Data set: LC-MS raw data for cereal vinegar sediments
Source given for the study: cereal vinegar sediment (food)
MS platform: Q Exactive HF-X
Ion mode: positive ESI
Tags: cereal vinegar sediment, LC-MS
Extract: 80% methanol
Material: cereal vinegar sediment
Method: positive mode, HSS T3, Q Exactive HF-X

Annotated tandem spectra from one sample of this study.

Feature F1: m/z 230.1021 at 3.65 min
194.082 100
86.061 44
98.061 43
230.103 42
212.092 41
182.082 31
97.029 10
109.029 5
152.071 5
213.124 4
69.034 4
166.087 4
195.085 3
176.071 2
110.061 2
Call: Fragment formulas: 194.082 C10H12NO3+, 86.061 C4H8NO+. Composition C10H16NO5+; not identified further.

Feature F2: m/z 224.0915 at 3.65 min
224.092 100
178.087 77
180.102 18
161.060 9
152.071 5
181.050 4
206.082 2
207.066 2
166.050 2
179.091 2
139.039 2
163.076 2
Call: Assigned ions: 180.102 C10H14NO2+, 178.087 C10H12NO2+, 161.060 C10H9O2+, 152.071 C8H10NO2+. Composition C11H14NO4+; not identified further.

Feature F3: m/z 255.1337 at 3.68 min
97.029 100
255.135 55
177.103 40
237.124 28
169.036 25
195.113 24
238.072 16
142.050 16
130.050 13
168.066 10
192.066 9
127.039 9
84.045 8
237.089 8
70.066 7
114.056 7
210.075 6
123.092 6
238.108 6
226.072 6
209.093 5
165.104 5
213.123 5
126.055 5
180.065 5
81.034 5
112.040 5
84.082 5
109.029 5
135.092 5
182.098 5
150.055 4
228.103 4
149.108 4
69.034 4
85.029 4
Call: Fragment formulas: 237.124 C12H17N2O3+, 195.113 C10H15N2O2+, 177.103 C10H13N2O+, 97.029 C5H5O2+. Composition C12H19N2O4+; not identified further.

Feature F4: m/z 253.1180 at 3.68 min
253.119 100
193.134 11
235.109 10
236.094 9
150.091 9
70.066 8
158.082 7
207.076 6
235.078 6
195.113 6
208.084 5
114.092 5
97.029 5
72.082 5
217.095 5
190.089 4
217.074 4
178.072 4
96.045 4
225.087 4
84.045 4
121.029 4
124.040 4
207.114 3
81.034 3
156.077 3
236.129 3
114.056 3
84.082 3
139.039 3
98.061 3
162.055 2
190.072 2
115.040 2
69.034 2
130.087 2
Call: Composition C12H17N2O4+; not identified further.

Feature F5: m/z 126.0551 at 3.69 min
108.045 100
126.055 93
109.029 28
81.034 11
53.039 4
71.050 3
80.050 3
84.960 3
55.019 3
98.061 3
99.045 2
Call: Fragments: 109.029 C6H5O2+, 108.045 C6H6NO+, 81.034 C5H5O+. Composition C6H8NO2+; not identified further.

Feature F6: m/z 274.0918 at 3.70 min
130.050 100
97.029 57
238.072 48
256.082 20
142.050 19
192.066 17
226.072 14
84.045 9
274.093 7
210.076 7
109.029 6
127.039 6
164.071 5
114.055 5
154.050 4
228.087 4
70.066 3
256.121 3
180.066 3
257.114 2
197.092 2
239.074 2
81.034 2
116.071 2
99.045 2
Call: Main product ions: 256.082 C11H14NO6+, 238.072 C11H12NO5+, 192.066 C10H10NO3+, 142.050 C6H8NO3+, 130.050 C5H8NO3+, 97.029 C5H5O2+. Composition C11H16NO7+; not identified further. Class: Carboxylic acids and derivatives.

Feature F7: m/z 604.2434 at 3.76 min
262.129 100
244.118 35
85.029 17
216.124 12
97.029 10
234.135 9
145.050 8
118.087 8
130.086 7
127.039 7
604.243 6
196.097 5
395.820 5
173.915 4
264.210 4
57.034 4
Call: Main product ions: 262.129 C11H20NO6+, 85.029 C4H5O2+. Likely formula C23H41NO17 ([M+H]+, ion C23H42NO17+).

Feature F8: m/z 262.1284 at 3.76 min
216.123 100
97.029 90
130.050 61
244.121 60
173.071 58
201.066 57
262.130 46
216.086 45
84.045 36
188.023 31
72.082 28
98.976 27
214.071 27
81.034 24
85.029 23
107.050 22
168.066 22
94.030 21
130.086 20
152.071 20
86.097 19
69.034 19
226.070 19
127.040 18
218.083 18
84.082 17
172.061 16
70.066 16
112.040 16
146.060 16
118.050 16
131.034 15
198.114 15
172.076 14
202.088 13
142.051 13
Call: Assigned ions: 216.123 C10H18NO4+, 97.029 C5H5O2+. Composition C11H20NO6+; not identified further. Class: Carboxylic acids and derivatives.

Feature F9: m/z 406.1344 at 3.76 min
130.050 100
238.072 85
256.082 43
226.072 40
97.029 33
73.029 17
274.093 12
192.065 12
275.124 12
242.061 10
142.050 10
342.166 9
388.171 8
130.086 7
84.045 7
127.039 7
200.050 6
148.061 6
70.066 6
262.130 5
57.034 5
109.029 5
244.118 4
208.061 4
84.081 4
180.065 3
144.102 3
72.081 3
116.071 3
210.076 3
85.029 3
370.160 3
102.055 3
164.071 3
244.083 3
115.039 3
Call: Peaks explained: 238.072 C11H12NO5+, 226.072 C10H12NO5+, 130.050 C5H8NO3+. Composition C16H24NO11+; not identified further.

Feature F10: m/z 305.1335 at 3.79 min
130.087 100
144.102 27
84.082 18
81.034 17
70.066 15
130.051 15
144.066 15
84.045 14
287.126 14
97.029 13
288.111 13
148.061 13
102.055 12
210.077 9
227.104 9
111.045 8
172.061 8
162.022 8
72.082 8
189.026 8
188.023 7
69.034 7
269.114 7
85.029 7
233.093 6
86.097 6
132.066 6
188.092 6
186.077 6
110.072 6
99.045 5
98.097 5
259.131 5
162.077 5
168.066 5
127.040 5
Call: Fragments: 144.102 C7H14NO2+, 130.087 C6H12NO2+. Ion formula probably C12H21N2O7+. Class: Carboxylic acids and derivatives.

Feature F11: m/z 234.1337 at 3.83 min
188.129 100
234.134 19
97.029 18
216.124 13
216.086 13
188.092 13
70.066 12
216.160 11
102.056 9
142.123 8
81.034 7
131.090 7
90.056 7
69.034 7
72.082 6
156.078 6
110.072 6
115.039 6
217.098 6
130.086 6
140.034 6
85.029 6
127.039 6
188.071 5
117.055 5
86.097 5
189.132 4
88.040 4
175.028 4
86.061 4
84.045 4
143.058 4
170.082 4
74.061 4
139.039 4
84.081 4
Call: Likely formula C10H19NO5 ([M+H]+, ion C10H20NO5+). Class: Carboxylic acids and derivatives.

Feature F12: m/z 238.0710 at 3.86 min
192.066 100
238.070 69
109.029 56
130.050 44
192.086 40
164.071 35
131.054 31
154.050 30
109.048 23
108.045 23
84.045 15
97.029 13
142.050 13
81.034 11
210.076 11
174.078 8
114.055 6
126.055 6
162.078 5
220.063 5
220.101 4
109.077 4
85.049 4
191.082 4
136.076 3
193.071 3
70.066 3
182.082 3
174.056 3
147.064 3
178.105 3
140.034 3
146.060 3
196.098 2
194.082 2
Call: Assigned ions: 192.066 C10H10NO3+, 130.050 C5H8NO3+, 109.029 C6H5O2+. Composition C11H12NO5+; not identified further. Class: Carboxylic acids and derivatives.
